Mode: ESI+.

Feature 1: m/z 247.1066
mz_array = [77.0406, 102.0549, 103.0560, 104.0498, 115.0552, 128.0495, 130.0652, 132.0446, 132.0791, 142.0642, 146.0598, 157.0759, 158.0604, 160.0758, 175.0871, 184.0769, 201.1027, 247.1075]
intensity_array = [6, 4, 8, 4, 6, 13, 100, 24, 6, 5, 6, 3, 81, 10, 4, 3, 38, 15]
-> Composition C13H15N2O3+; not identified further. Class: Carboxylic acids and derivatives. Estimated probability 1.00. It comes off at 2.8 min.
Assigned peaks: 247.1075 C13H15N2O3+ precursor | 201.1027 C12H13N2O+ (CH2O2 lost) | 160.0758 C10H10NO+ (C3H5NO2 lost) | 158.0604 C10H8NO+ (C3H7NO2 lost) | 146.0598 C9H8NO+ | 142.0642 C10H8N+ | 132.0446 C8H6NO+ | 130.0652 C9H8N+ | 128.0495 C9H6N+ | 115.0552 C9H7+ | 104.0498 C7H6N+ | 102.0549 C4H8NO2+

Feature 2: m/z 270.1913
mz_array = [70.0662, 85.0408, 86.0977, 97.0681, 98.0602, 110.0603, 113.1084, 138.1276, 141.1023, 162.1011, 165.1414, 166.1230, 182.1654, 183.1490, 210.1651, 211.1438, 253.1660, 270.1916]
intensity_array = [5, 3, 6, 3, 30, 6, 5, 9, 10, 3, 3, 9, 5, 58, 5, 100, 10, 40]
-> Ion C12H24N5O2+, likely [M+H]+ of C12H23N5O2; structure open. Class: Carboxylic acids and derivatives. Estimated probability 0.98. It comes off at 2.9 min.
Assigned peaks: 270.1916 C12H24N5O2+ precursor | 253.1660 C12H21N4O2+ (NH3 lost) | 211.1438 C11H19N2O2+ (CH5N3 lost) | 183.1490 C10H19N2O+ (C2H5N3O lost) | 182.1654 C10H20N3+ (C2H4N2O2 lost) | 166.1230 C10H16NO+ | 141.1023 C7H13N2O+ | 138.1276 C9H16N+ | 113.1084 C6H13N2+ | 110.0603 C6H8NO+ | 98.0602 C5H8NO+ | 70.0662 C4H8N+
Possible structures for C12H23N5O2 [M+H]+ (probability): cyclo(L-Leu-Arg), CC(C)CC1NC(=O)C(CCCNC(=N)N)NC1=O: 44% | CCC(C)C1NC(=O)C(CCCNC(=N)N)NC1=O (in silico): 7% | none of these: 49%

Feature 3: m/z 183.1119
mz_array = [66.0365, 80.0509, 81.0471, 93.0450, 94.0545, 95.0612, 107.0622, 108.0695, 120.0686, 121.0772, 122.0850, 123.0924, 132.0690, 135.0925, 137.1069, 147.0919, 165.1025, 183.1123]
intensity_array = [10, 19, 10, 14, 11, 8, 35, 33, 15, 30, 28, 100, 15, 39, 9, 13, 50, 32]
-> Composition C9H15N2O2+; not identified further. Class: Diazines. Possibly formed in the source. Estimated probability 0.99. It comes off at 3.3 min.
Assigned peaks: 183.1123 C9H15N2O2+ precursor | 165.1025 C9H13N2O+ (H2O lost) | 147.0919 C9H11N2+ (2 H2O lost) | 137.1069 C8H13N2+ (CH2O2 lost) | 135.0925 C8H11N2+ (CH4O2 lost) | 132.0690 C8H8N2+• | 123.0924 C7H11N2+ (C2H4O2 lost) | 122.0850 C7H10N2+• | 121.0772 C7H9N2+ (C2H6O2 lost) | 120.0686 C7H8N2+• | 95.0612 C5H7N2+ (C4H8O2 lost) | 93.0450 C5H5N2+ (C4H10O2 lost)

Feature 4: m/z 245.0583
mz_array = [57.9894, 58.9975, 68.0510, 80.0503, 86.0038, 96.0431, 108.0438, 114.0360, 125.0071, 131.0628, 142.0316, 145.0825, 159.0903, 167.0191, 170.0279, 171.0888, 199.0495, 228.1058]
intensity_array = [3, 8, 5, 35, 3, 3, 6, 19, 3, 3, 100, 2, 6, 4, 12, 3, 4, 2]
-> Ion C9H13N2O4S+, likely [M+H]+ of C9H12N2O4S; structure open. Class: Carboxylic acids and derivatives. Estimated probability 0.94. It comes off at 3.0 min.
Assigned peaks: 170.0279 C7H8NO2S+ (C2H5NO2 lost) | 142.0316 C6H8NOS+ | 108.0438 C6H6NO+ | 80.0503 C5H6N+
Possible structures for C9H12N2O4S [M+H]+ (probability): O=C(O)CNC(=O)C1CSC2CCC(=O)N21 (in silico): 10% | O=C(O)CNC(=O)C12CCC(=O)N1CCS2 (in silico): 5% | none of these: 85%

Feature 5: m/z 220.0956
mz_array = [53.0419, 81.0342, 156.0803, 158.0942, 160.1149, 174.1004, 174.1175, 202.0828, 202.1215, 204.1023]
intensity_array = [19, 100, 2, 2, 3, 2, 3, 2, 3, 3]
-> Composition C12H14NO3+; not identified further. Estimated probability 0.91. It comes off at 2.9 min.
Assigned peaks: 81.0342 C5H5O+

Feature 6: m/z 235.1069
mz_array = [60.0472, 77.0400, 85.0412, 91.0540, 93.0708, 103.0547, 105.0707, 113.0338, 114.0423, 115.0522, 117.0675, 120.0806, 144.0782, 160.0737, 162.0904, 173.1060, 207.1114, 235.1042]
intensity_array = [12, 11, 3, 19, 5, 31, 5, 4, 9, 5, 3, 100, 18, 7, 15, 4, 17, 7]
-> Ion C12H15N2O3+, likely [M+H]+ of C12H14N2O3; structure open. Class: Carboxylic acids and derivatives. Estimated probability 0.95. It comes off at 3.2 min.
Assigned peaks: 162.0904 C10H12NO+ (C2H3NO2 lost) | 120.0806 C8H10N+ | 105.0707 C8H9+ | 103.0547 C8H7+ | 93.0708 C7H9+ | 91.0540 C7H7+
Possible structures for C12H14N2O3 [M+H]+ (probability): CYCLO(-PHE-SER), O=C1NC(Cc2ccccc2)C(=O)NC1CO: 43% | 6-benzyl-3-hydroxy-3-methylpiperazine-2,5-dione, CC1(O)NC(=O)C(Cc2ccccc2)NC1=O: 6% | NC(CO)C1=NC(Cc2ccccc2)C(=O)O1 (in silico): 3% | none of these: 48%

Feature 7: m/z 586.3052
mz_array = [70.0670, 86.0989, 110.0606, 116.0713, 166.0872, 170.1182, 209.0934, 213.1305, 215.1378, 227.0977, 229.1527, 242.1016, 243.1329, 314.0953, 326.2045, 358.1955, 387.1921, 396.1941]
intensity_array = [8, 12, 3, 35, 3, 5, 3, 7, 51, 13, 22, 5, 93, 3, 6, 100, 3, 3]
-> Ion C26H44N5O10+, likely [M+H]+ of C26H43N5O10; structure open. Estimated probability 0.98. It comes off at 2.9 min.
Assigned peaks: 326.2045 C11H28N5O6+ | 242.1016 C11H16NO5+ | 227.0977 C5H15N4O6+ | 170.1182 C9H16NO2+ | 116.0713 C5H10NO2+

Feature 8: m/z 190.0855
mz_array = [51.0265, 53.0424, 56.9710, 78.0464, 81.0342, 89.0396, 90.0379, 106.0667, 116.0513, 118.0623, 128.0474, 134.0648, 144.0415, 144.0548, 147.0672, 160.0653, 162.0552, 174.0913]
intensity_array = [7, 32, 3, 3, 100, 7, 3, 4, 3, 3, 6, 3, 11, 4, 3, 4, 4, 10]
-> Composition C11H12NO2+; not identified further. Estimated probability 0.98. It comes off at 3.3 min.
Assigned peaks: 89.0396 C7H5+ | 81.0342 C5H5O+

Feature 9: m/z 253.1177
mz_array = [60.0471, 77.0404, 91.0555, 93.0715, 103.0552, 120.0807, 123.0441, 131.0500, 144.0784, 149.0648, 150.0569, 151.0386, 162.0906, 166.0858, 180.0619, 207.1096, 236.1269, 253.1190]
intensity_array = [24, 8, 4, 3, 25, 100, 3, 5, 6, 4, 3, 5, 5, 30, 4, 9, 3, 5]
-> [M+H]+ of C12H16N2O4: Ser-phe, NC(CO)C(=O)NC(Cc1ccccc1)C(=O)O, or an isomer much like it. Class: Carboxylic acids and derivatives. Estimated probability 0.94. It comes off at 2.8 min.
Assigned peaks: 253.1190 C12H17N2O4+ precursor | 166.0858 C9H12NO2+ (C3H5NO2 lost) | 162.0906 C10H12NO+ (C2H5NO3 lost) | 151.0386 C8H7O3+ | 131.0500 C9H7O+ | 120.0807 C8H10N+ | 103.0552 C8H7+
Possible structures for C12H16N2O4 [M+H]+ (probability): Ser-phe, NC(CO)C(=O)NC(Cc1ccccc1)C(=O)O: 94% | none of these: 6%

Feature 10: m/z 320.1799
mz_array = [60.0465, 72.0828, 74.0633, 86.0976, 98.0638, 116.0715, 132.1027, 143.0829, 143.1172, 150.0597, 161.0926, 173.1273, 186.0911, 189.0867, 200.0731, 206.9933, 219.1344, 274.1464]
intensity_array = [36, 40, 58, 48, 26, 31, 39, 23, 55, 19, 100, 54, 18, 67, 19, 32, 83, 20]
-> Ion C13H26N3O6+, likely [M+H]+ of C13H25N3O6; structure open. Class: Polypeptides. Estimated probability 0.96. It comes off at 2.9 min.
Assigned peaks: 219.1344 C9H19N2O4+ | 189.0867 C7H13N2O4+ | 186.0911 C12H12NO+ | 161.0926 C6H13N2O3+ | 143.1172 C7H15N2O+ | 132.1027 C6H14NO2+ | 116.0715 C5H10NO2+ | 86.0976 C5H12N+

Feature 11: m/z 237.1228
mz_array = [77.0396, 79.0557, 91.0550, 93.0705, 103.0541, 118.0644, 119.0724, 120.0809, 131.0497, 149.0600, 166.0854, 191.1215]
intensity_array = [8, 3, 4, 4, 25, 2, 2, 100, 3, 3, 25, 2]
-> Composition C12H17N2O3+; not identified further. Class: Carboxylic acids and derivatives. Estimated probability 1.00. It comes off at 3.2 min.
Assigned peaks: 166.0854 C9H12NO2+ (C3H5NO lost) | 120.0809 C8H10N+ | 103.0541 C8H7+ | 91.0550 C7H7+ | 77.0396 C6H5+

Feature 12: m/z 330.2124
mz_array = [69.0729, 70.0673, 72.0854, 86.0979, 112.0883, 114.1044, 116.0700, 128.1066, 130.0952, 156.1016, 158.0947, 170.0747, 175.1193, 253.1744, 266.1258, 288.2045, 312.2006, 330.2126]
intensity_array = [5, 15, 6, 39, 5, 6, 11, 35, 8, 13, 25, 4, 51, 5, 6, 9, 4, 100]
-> Ion C14H28N5O4+, likely [M+H]+ of C14H27N5O4; structure open. Estimated probability 0.96. It comes off at 2.9 min.
Assigned peaks: 330.2126 C14H28N5O4+ precursor | 175.1193 C6H15N4O2+ | 156.1016 C8H14NO2+ | 128.1066 C7H14NO+ | 116.0700 C5H10NO2+

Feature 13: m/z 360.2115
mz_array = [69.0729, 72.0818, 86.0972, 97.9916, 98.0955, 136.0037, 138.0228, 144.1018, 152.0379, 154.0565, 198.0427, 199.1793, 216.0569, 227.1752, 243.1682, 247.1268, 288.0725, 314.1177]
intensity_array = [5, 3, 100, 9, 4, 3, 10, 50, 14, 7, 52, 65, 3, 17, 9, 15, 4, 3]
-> Ion C16H30N3O6+, likely [M+H]+ of C16H29N3O6; structure open. Estimated probability 0.95. It comes off at 3.3 min.
Assigned peaks: 227.1752 C12H23N2O2+ | 199.1793 C11H23N2O+ | 144.1018 C7H14NO2+ | 98.0955 C6H12N+ | 86.0972 C5H12N+

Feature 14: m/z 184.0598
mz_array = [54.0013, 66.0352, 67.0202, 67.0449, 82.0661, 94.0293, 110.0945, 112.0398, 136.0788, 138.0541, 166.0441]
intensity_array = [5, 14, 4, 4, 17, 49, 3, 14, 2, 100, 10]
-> Ion C8H10NO4+, likely [M+H]+ of C8H9NO4; structure open. Estimated probability 0.93. It comes off at 2.9 min.
Assigned peaks: 138.0541 C7H8NO2+ (CH2O2 lost) | 112.0398 C5H6NO2+ (C3H4O2 lost) | 94.0293 C5H4NO+ (C3H6O3 lost) | 82.0661 C5H8N+

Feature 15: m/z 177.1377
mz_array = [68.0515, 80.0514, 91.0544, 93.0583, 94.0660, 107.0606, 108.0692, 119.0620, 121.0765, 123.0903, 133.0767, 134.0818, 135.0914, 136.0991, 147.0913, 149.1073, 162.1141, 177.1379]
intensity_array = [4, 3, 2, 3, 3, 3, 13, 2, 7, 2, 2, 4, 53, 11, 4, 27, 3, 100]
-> Ion C11H17N2+, likely [M+H]+ of C11H16N2; structure open. Estimated probability 0.99. It comes off at 3.0 min.
Assigned peaks: 177.1379 C11H17N2+ precursor | 149.1073 C9H13N2+ (C2H4 lost) | 147.0913 C9H11N2+ (C2H6 lost) | 136.0991 C8H12N2+• | 135.0914 C8H11N2+ (C3H6 lost) | 133.0767 C8H9N2+ (C3H8 lost) | 121.0765 C7H9N2+ (C4H8 lost) | 108.0692 C6H8N2+• | 107.0606 C6H7N2+ (C5H10 lost) | 94.0660 C6H8N+ (C5H9N lost)
Possible structures for C11H16N2 [M+H]+ (probability): 1,2,3,4,6,7,8,9-octahydropyrido[1,2-a]benzimidazole, C1CCc2c(nc3n2CCCC3)C1: 16% | none of these: 84%

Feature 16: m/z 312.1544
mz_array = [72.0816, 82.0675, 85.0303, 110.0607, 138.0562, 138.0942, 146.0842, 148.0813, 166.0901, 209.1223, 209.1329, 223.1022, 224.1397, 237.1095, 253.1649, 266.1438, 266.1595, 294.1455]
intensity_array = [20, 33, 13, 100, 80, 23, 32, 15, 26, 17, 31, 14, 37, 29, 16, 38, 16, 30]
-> Composition C14H22N3O5+; not identified further. Another ion of the same compound would help confirm this. Estimated probability 0.93. It comes off at 3.1 min.
Assigned peaks: 294.1455 C14H20N3O4+ (H2O lost) | 237.1095 C11H15N3O3+• | 224.1397 C11H18N3O2+ (C3H4O3 lost) | 146.0842 C9H10N2+• | 138.0562 C7H8NO2+ | 110.0607 C6H8NO+ | 72.0816 C4H10N+

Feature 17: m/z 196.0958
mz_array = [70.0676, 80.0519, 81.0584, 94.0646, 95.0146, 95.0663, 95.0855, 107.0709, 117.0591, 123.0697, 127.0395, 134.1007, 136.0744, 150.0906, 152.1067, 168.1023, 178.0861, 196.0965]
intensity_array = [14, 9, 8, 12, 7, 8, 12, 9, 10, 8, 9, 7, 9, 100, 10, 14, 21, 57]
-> Ion C10H14NO3+, likely [M+H]+ of C10H13NO3; structure open. Estimated probability 0.88. It comes off at 3.0 min.
Assigned peaks: 196.0965 C10H14NO3+ precursor | 178.0861 C10H12NO2+ (H2O lost) | 168.1023 C9H14NO2+ (CO lost) | 152.1067 C9H14NO+ (CO2 lost) | 150.0906 C9H12NO+ (CH2O2 lost) | 127.0395 C6H7O3+ (C4H7N lost) | 107.0709 C4H11O3+ (C6H3N lost) | 95.0855 C7H11+ | 94.0646 C6H8N+

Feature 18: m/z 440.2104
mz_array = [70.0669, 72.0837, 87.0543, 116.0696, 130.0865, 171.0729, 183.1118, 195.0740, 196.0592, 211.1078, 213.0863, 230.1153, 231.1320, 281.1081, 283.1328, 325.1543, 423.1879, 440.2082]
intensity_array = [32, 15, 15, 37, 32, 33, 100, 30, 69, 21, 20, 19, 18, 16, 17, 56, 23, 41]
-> Ion C19H30N5O7+, likely [M+H]+ of C19H29N5O7; structure open. Class: Polypeptides. Estimated probability 0.96. It comes off at 3.3 min.
Assigned peaks: 423.1879 C19H27N4O7+ (NH3 lost) | 281.1081 C8H17N4O7+ | 213.0863 C9H13N2O4+ | 211.1078 C10H15N2O3+ | 130.0865 C6H12NO2+
Possible structures for C19H29N5O7 [M+H]+ (probability): CC(C)C(NC(=O)C1CCC(=O)N1)C(=O)NC(CC(N)=O)C(=O)N1CCCC1C(=O)O (in silico): 10% | none of these: 90%

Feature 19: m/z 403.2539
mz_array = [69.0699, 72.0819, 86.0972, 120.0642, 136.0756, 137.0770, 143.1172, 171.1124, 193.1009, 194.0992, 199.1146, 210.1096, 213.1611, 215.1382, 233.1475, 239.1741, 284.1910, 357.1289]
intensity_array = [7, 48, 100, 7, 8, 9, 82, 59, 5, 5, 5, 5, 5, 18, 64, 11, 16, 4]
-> Ion C18H35N4O6+, likely [M+H]+ of C18H34N4O6; structure open. Class: Polypeptides. Estimated probability 0.96. It comes off at 3.3 min.
Assigned peaks: 239.1741 C13H23N2O2+ | 215.1382 C10H19N2O3+ | 213.1611 C11H21N2O2+ | 210.1096 C6H16N3O5+ | 193.1009 C15H13+ | 171.1124 C8H15N2O2+ | 143.1172 C7H15N2O+ | 136.0756 C8H10NO+ | 86.0972 C5H12N+ | 72.0819 C4H10N+ | 69.0699 C5H9+

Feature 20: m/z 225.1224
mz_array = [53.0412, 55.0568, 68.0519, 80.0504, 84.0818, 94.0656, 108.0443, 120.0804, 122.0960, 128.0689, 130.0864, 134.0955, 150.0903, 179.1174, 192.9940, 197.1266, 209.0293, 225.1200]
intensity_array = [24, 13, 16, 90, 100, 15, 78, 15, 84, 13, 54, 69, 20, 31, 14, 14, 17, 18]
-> Ion C11H17N2O3+, likely [M+H]+ of C11H16N2O3; structure open. Class: Carboxylic acids and derivatives. Estimated probability 0.99. It comes off at 3.3 min.
Assigned peaks: 179.1174 C10H15N2O+ (CH2O2 lost) | 150.0903 C9H12NO+ (C2H5NO2 lost) | 134.0955 C9H12N+ (C2H5NO3 lost) | 130.0864 C6H12NO2+ (C5H5NO lost) | 122.0960 C8H12N+ | 120.0804 C8H10N+ | 108.0443 C6H6NO+ | 94.0656 C6H8N+ | 84.0818 C5H10N+ | 80.0504 C5H6N+

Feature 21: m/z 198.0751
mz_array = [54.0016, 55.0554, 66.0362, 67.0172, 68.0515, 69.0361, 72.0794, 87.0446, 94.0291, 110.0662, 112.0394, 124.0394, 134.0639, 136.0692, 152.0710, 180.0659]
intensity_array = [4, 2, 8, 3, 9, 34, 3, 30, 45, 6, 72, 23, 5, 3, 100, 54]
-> Ion C9H12NO4+, likely [M+H]+ of C9H11NO4; structure open. Estimated probability 0.96. It comes off at 3.1 min.
Assigned peaks: 180.0659 C9H10NO3+ (H2O lost) | 152.0710 C8H10NO2+ (CH2O2 lost) | 124.0394 C6H6NO2+ (C3H6O2 lost) | 112.0394 C5H6NO2+ (C4H6O2 lost) | 94.0291 C5H4NO+ | 87.0446 C4H7O2+
Possible structures for C9H11NO4 [M+H]+ (probability): 4-(3-methyl-2,5-dioxopyrrol-1-yl)butanoic acid, CC1=CC(=O)N(CCCC(=O)O)C1=O: 35% | 4-(3-hydroxy-2-oxo-1-pyridinyl)butanoic acid, O=C(O)CCCn1cccc(O)c1=O: 13% | 4-(3,6-dioxo-2H-pyridin-1-yl)butanoic acid, O=C(O)CCCN1CC(=O)C=CC1=O: 4% | none of these: 48%

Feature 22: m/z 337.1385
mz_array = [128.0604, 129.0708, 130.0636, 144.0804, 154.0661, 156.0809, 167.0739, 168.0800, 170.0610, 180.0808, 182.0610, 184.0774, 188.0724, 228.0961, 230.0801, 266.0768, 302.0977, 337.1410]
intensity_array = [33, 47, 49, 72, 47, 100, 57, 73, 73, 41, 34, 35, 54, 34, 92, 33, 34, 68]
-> Ion C16H21N2O6+, likely [M+H]+ of C16H20N2O6; structure open. Estimated probability 0.95. It comes off at 3.0 min.
Assigned peaks: 337.1410 C16H21N2O6+ precursor | 266.0768 C13H14O6+• | 230.0801 C13H12NO3+ | 182.0610 C12H8NO+ | 180.0808 C13H10N+ | 170.0610 C11H8NO+ | 168.0800 C12H10N+ | 167.0739 C12H9N+• | 156.0809 C11H10N+ | 154.0661 C11H8N+ | 144.0804 C10H10N+ | 129.0708 C10H9+

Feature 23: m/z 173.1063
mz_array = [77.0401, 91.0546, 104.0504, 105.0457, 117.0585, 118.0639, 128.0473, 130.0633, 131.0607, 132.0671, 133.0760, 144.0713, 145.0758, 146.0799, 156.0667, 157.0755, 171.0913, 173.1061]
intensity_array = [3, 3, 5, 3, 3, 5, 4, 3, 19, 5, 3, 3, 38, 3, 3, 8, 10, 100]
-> Composition C11H13N2+; not identified further. Estimated probability 1.00. It comes off at 3.0 min.
Assigned peaks: 173.1061 C11H13N2+ precursor | 157.0755 C10H9N2+ (CH4 lost) | 145.0758 C9H9N2+ (C2H4 lost) | 133.0760 C8H9N2+ (C3H4 lost) | 132.0671 C8H8N2+• | 131.0607 C8H7N2+ (C3H6 lost) | 105.0457 C6H5N2+ (C5H8 lost) | 104.0504 C7H6N+ (C4H7N lost) | 91.0546 C7H7+ (C4H6N2 lost)

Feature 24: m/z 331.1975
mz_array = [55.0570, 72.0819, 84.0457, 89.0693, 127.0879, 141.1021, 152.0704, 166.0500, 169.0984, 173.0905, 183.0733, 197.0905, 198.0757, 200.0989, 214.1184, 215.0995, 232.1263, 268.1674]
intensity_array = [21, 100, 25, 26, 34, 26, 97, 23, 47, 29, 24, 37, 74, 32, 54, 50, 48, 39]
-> Ion C14H27N4O5+, likely [M+H]+ of C14H26N4O5; structure open. Estimated probability 0.94. It comes off at 2.8 min.
Assigned peaks: 268.1674 C13H22N3O3+ (CH5NO2 lost) | 214.1184 C9H16N3O3+ | 198.0757 C9H12NO4+ | 169.0984 C8H13N2O2+ | 166.0500 C8H8NO3+ | 152.0704 C8H10NO2+ | 141.1021 C7H13N2O+ | 72.0819 C4H10N+
Possible structures for C14H26N4O5 [M+H]+ (probability): Val-Asn-Val, CC(C)C(N)C(=O)NC(CC(N)=O)C(=O)NC(C(=O)O)C(C)C: 34% | none of these: 66%

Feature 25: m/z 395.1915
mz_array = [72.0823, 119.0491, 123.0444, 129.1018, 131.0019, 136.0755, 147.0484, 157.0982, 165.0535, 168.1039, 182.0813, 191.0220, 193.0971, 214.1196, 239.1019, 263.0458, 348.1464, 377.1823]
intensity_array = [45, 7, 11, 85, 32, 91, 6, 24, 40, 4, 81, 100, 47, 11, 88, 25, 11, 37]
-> Ion C18H27N4O6+, likely [M+H]+ of C18H26N4O6; structure open. Class: Polypeptides. Estimated probability 1.00. It comes off at 3.0 min.
Assigned peaks: 377.1823 C18H25N4O5+ (H2O lost) | 239.1019 C11H15N2O4+ | 214.1196 C9H16N3O3+ | 193.0971 C10H13N2O2+ | 191.0220 C9H5NO4+• | 182.0813 C9H12NO3+ | 165.0535 C7H7N3O2+• | 157.0982 C7H13N2O2+ | 136.0755 C8H10NO+ | 129.1018 C6H13N2O+ | 123.0444 C7H7O2+ | 119.0491 C8H7O+
Possible structures for C18H26N4O6 [M+H]+ (probability): CC(C)C(NC(=O)CN)C(=O)NCC(=O)NC(Cc1ccc(O)cc1)C(=O)O (in silico): 14% | none of these: 86%

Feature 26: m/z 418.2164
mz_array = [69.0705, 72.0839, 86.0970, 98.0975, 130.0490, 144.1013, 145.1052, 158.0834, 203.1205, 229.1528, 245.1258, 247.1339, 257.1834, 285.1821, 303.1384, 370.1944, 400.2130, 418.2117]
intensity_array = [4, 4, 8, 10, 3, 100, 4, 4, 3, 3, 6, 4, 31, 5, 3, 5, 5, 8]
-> Ion C18H32N3O8+, likely [M+H]+ of C18H31N3O8; structure open. Estimated probability 0.91. It comes off at 3.0 min.
Assigned peaks: 285.1821 C14H25N2O4+ | 144.1013 C7H14NO2+ | 98.0975 C6H12N+ | 86.0970 C5H12N+ | 69.0705 C5H9+

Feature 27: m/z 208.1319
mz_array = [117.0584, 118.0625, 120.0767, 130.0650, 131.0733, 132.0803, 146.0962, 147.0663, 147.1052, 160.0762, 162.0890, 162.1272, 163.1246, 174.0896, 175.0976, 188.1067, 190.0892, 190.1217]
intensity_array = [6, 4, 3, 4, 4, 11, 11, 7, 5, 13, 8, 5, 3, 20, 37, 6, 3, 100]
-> Composition C12H18NO2+; not identified further. Estimated probability 1.00. It comes off at 2.9 min.
Assigned peaks: 190.1217 C12H16NO+ (H2O lost) | 162.1272 C11H16N+ (CH2O2 lost) | 160.0762 C10H10NO+ (C2H8O lost) | 146.0962 C10H12N+ (C2H6O2 lost) | 132.0803 C9H10N+ (C3H8O2 lost)

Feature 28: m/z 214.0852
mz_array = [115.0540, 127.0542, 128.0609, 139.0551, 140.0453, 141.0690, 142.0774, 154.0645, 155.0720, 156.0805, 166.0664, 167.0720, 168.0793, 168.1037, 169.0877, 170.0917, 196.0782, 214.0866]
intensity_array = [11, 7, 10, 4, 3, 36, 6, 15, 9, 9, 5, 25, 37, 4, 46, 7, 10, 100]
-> Composition C13H12NO2+; not identified further. Estimated probability 1.00. It comes off at 3.2 min.
Assigned peaks: 214.0866 C13H12NO2+ precursor | 169.0877 C12H11N+• | 167.0720 C12H9N+• | 166.0664 C12H8N+ (CH4O2 lost) | 156.0805 C11H10N+ (C2H2O2 lost) | 155.0720 C11H9N+• | 154.0645 C11H8N+ (C2H4O2 lost) | 142.0774 C11H10+• | 141.0690 C11H9+ (C2H3NO2 lost) | 139.0551 C11H7+ (C2H5NO2 lost) | 127.0542 C10H7+ (C3H5NO2 lost) | 115.0540 C9H7+ (C4H5NO2 lost)

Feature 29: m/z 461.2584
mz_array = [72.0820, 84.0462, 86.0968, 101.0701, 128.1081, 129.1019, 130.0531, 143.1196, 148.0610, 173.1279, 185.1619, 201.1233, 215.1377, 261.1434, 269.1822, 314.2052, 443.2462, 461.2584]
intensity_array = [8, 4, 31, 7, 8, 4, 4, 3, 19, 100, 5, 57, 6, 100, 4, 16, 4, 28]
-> Ion C20H37N4O8+, likely [M+H]+ of C20H36N4O8; structure open. Estimated probability 0.98. It comes off at 3.3 min.
Assigned peaks: 461.2584 C20H37N4O8+ precursor | 269.1822 C9H25N4O5+ | 261.1434 C11H21N2O5+ | 215.1377 C10H19N2O3+ | 201.1233 C9H17N2O3+ | 173.1279 C8H17N2O2+ | 148.0610 C5H10NO4+ | 128.1081 C7H14NO+ | 101.0701 C4H9N2O+ | 86.0968 C5H12N+

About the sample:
Source given for the study: vinegar
Acquired on: Agilent 5977B,  TripleTOF5600
Sample: material: commercial vinegar
Data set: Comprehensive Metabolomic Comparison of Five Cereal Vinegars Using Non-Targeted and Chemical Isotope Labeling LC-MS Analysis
